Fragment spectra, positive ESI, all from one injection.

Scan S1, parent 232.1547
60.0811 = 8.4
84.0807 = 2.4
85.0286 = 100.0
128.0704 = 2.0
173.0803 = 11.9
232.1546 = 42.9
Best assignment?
Lipid: CAR 4:0 (C11H21NO4, [M+H]+). Elutes at 5.9 min. Collision energy 40.
Annotated peaks: 60.0811 = C3H10N+; 85.0286 = C4H5O2+; 232.1546 = precursor

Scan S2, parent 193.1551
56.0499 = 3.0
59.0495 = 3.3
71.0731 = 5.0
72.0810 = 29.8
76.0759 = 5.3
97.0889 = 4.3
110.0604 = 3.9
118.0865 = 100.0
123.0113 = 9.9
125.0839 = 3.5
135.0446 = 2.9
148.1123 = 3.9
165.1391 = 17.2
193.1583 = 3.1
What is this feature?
Ion formula C8H21N2O3+; adduct and structure open. This ion alone may not settle the call. (p = 0.92). Elutes at 5.9 min. Collision energy 40.
Annotated peaks: 72.0810 = C4H10N+; 76.0759 = C3H10NO+; 118.0865 = C5H12NO2+

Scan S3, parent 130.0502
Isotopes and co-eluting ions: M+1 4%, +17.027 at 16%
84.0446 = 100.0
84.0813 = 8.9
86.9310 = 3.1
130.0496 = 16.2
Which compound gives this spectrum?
Ion formula C5H8NO3+; adduct and structure open. May be an in-source fragment. (p = 1.00). Elutes at 6.0 min. Collision energy 40.
Annotated peaks: 84.0446 = C4H6NO+; 130.0496 = precursor

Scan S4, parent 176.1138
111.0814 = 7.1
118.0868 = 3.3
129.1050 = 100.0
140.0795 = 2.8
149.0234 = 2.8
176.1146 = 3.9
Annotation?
Unknown. Elutes at 6.0 min. Collision energy 40.

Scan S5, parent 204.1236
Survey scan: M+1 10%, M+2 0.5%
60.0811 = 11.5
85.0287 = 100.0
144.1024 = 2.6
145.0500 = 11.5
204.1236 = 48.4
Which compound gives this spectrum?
Ion formula C9H18NO4+; adduct and structure open. Class: Carboxylic acids and derivatives. (p = 1.00). Elutes at 6.1 min. Collision energy 40.
Annotated peaks: 60.0811 = C3H10N+; 85.0287 = C4H5O2+; 145.0500 = C6H9O4+; 204.1236 = precursor

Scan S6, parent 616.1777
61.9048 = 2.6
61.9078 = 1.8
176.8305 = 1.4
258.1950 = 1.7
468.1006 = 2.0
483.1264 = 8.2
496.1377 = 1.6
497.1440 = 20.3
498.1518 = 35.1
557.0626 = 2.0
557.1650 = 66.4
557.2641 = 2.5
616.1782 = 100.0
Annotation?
No annotation. Elutes at 6.1 min. Collision energy 40.

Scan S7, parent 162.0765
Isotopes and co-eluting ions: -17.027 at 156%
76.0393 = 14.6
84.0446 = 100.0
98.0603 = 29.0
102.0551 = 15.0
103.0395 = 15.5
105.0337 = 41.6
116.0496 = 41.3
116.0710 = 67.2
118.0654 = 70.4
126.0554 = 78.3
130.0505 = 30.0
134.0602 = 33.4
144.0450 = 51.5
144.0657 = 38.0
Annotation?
Ion formula C6H12NO4+; adduct and structure open. (p = 1.00). Elutes at 6.1 min. Collision energy 40.
Annotated peaks: 76.0393 = C2H6NO2+; 84.0446 = C4H6NO+; 98.0603 = C5H8NO+; 102.0551 = C4H8NO2+; 103.0395 = C4H7O3+; 116.0710 = C5H10NO2+; 126.0554 = C6H8NO2+; 130.0505 = C5H8NO3+; 144.0657 = C6H10NO3+

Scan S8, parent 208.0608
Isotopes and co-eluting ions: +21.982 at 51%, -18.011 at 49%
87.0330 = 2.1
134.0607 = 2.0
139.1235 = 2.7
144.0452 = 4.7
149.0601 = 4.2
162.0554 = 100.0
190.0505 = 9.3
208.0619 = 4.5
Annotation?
Ion C10H10NO4+, likely [M+H]+ of C10H9NO4; structure open. (p = 0.96). Elutes at 6.2 min. Collision energy 40.
Annotated peaks: 144.0452 = C9H6NO+; 149.0601 = C9H9O2+; 162.0554 = C9H8NO2+; 190.0505 = C10H8NO3+; 208.0619 = precursor
Candidates for C10H9NO4 [M+H]+, with the chance of each: 2-(6-hydroxy-2-oxo-1,3-dihydroindol-3-yl)acetic acid, O=C(O)CC1C(=O)Nc2cc(O)ccc21, p=0.08; 2-(7-hydroxy-2-oxo-1,3-dihydroindol-3-yl)acetic acid, O=C(O)CC1C(=O)Nc2c(O)cccc21, p=0.07; 2-(5-hydroxy-2-oxo-1,3-dihydroindol-3-yl)acetic acid, O=C(O)CC1C(=O)Nc2ccc(O)cc21 (in silico), p=0.05; other, p=0.80

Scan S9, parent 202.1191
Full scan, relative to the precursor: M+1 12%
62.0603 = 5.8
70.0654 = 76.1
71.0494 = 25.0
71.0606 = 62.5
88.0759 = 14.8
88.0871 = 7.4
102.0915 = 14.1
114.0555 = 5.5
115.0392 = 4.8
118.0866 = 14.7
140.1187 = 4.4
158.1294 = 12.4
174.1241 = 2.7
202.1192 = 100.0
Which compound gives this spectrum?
[M+H]+ of C8H15N3O3. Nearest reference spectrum 2-Oxo-5-(3,3-dimethylguanidine-1-yl)pentanoic acid, CN(C)C(=N)NCCCC(=O)C(=O)O; the fit is partial, so an isomer is as likely. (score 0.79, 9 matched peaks). Elutes at 6.2 min. Collision energy 40.
Annotated peaks: 70.0654 = C4H8N+; 71.0606 = C3H7N2+; 88.0871 = C3H10N3+; 114.0555 = C5H8NO2+; 115.0392 = C5H7O3+; 140.1187 = C7H14N3+; 158.1294 = C7H16N3O+; 174.1241 = C7H16N3O2+; 202.1192 = precursor

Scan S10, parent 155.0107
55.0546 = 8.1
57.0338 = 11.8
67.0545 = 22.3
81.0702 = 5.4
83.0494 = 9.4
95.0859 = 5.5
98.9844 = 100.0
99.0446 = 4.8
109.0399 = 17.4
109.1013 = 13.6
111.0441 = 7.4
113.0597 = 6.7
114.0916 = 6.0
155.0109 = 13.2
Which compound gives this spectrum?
Ion formula C3H8O5P+; adduct and structure open. (p = 0.99). Elutes at 6.3 min. Collision energy 40.
Annotated peaks: 57.0338 = C3H5O+; 98.9844 = H4O4P+; 155.0109 = precursor
Candidates for C3H9O6P [M+H-H2O]+, with the chance of each: Glycerol 3-phosphate, O=P(O)(O)OCC(O)CO, p=0.30; other, p=0.70

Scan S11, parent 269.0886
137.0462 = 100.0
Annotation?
Ion formula C10H13N4O5+; adduct and structure open. (p = 1.00). Elutes at 6.3 min. Collision energy 40.
Annotated peaks: 137.0462 = C5H5N4O+
Candidates for C10H12N4O5 [M+H]+, with the chance of each: Inosine, O=c1nc[nH]c2c1ncn2C1OC(CO)C(O)C1O, p=0.16; Allopurinol riboside, OCC1OC(n2ncc3c(O)ncnc32)C(O)C1O, p=0.07; other, p=0.77

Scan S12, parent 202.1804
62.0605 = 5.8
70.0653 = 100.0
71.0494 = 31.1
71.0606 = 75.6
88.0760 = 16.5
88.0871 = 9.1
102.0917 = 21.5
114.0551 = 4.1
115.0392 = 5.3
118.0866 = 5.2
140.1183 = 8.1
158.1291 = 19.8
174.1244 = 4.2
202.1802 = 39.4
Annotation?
Ion formula C11H24NO2+; adduct and structure open. (p = 0.99). Elutes at 6.3 min. Collision energy 40.
Annotated peaks: 62.0605 = C2H8NO+; 70.0653 = C4H8N+; 71.0494 = C4H7O+; 88.0760 = C4H10NO+; 102.0917 = C5H12NO+; 118.0866 = C5H12NO2+; 202.1802 = precursor

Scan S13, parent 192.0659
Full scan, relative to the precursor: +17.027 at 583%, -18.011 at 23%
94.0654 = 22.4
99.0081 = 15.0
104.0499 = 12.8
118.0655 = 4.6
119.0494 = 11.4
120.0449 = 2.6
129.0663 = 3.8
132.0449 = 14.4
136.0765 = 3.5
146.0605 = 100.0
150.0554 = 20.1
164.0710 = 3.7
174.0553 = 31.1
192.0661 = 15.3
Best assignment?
Ion C10H10NO3+, likely [M+H]+ of C10H9NO3; structure open. (p = 0.87). Elutes at 6.5 min. Collision energy 40.
Annotated peaks: 94.0654 = C6H8N+; 99.0081 = C4H3O3+; 104.0499 = C7H6N+; 118.0655 = C8H8N+; 119.0494 = C8H7O+; 132.0449 = C8H6NO+; 146.0605 = C9H8NO+; 150.0554 = C8H8NO2+; 174.0553 = C10H8NO2+; 192.0661 = precursor

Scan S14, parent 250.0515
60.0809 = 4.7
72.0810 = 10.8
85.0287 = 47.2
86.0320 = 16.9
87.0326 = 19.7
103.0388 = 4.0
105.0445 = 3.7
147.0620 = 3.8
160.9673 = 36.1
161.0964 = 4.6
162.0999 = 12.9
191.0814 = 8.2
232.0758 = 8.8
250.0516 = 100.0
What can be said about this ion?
Ion formula C7H17KNO4S+; adduct and structure open. This ion alone may not settle the call. (p = 0.93). Elutes at 6.5 min. Collision energy 40.
Annotated peaks: 60.0809 = C3H10N+; 72.0810 = C4H10N+; 85.0287 = C4H5O2+; 103.0388 = C4H7O3+; 160.9673 = C3H6KO3S+; 250.0516 = precursor

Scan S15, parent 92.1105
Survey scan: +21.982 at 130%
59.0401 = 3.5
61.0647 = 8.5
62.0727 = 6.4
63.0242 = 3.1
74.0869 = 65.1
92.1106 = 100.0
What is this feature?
No annotation. Elutes at 6.5 min. Collision energy 40.

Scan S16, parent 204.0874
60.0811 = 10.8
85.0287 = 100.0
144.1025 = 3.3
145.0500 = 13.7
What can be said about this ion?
Ion formula C8H14NO5+; adduct and structure open. (p = 0.92). Elutes at 6.5 min. Collision energy 40.
Annotated peaks: 60.0811 = C3H10N+; 85.0287 = C4H5O2+; 145.0500 = C6H9O4+

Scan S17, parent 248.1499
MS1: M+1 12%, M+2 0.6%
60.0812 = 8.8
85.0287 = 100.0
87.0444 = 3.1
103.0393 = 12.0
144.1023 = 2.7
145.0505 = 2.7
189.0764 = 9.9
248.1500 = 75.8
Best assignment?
C11H21NO5, seen as [M+H]+: CAR 4:0;O. Only the carbons, unsaturation and extra oxygens of the chain are known. Class: acylcarnitine. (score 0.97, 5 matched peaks). Elutes at 6.5 min. Collision energy 40.
Annotated peaks: 60.0812 = C3H10N+; 85.0287 = C4H5O2+; 103.0393 = C4H7O3+; 144.1023 = C7H14NO2+; 189.0764 = C8H13O5+; 248.1500 = precursor

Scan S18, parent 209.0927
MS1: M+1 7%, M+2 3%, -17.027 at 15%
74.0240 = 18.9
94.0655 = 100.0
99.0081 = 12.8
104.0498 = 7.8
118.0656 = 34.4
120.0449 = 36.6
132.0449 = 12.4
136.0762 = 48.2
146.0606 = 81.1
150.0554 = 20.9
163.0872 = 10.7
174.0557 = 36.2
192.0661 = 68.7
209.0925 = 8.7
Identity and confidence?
Neutral formula C10H12N2O3 ([M+H]+); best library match Kynurenine, SMILES Nc1ccccc1C(=O)CC(N)C(=O)O. No standard was run, so an isomer is possible. Belongs to Organic oxygen compounds > Organooxygen compounds. Elutes at 6.5 min. Collision energy 40.
Annotated peaks: 74.0240 = C2H4NO2+; 94.0655 = C6H8N+ from *c1ccccc1N; 99.0081 = C4H3O3+; 104.0498 = C7H6N+; 118.0656 = C8H8N+; 120.0449 = C7H6NO+ from *C(=O)c1ccccc1N; 132.0449 = C8H6NO+; 136.0762 = C8H10NO+ from *CC(=O)c1ccccc1N; 146.0606 = C9H8NO+; 150.0554 = C8H8NO2+; 163.0872 = C9H11N2O+; 174.0557 = C10H8NO2+; 192.0661 = C10H10NO3+; 209.0925 = precursor

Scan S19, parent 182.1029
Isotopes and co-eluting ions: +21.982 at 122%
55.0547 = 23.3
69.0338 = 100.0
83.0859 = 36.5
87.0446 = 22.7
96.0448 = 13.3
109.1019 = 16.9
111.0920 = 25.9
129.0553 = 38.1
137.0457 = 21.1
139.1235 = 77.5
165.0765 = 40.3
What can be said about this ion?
Ion formula C6H16NO5+; adduct and structure open. (p = 1.00). Elutes at 6.5 min. Collision energy 40.
Annotated peaks: 55.0547 = C4H7+; 69.0338 = C4H5O+; 87.0446 = C4H7O2+; 129.0553 = C6H9O3+; 137.0457 = C4H9O5+; 165.0765 = C6H13O5+
Candidates for C6H12O5 [M+NH4]+, with the chance of each: 1,5-anhydro-glucitol, OCC1OCC(O)C(O)C1O, p=0.22; 2-[(1R)-1,2-dihydroxyethyl]oxolane-3,4-diol, OCC(O)C1OCC(O)C1O, p=0.04; Arabino-2-deoxyhexose, OCC1OC(O)CC(O)C1O, p=0.04; other, p=0.70

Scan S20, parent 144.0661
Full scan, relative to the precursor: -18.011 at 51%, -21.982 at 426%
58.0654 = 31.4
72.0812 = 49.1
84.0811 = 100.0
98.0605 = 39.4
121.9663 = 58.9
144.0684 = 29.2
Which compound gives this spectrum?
Ion formula C6H10NO3+; adduct and structure open. May be an in-source fragment. (p = 0.98). Elutes at 6.6 min. Collision energy 40.
Annotated peaks: 58.0654 = C3H8N+; 72.0812 = C4H10N+; 98.0605 = C5H8NO+

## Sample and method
MS platform: Thermo Q Exactive HF-X Orbitrap
Study design: Mice were infected intraperitoneally with Escherichia coli and serum was collected 48 hours later to study changes in microbial metabolites. Infected mice are compared with uninfected controls by non-targeted metabolomics.
Sample metadata: run type: pooled QC; method: positive ion data-dependent MS/MS; material: Blood (serum); chromatography: HILIC; SeQuant ZIC- pHILIC (150 x 2.1mm,5um)
Title: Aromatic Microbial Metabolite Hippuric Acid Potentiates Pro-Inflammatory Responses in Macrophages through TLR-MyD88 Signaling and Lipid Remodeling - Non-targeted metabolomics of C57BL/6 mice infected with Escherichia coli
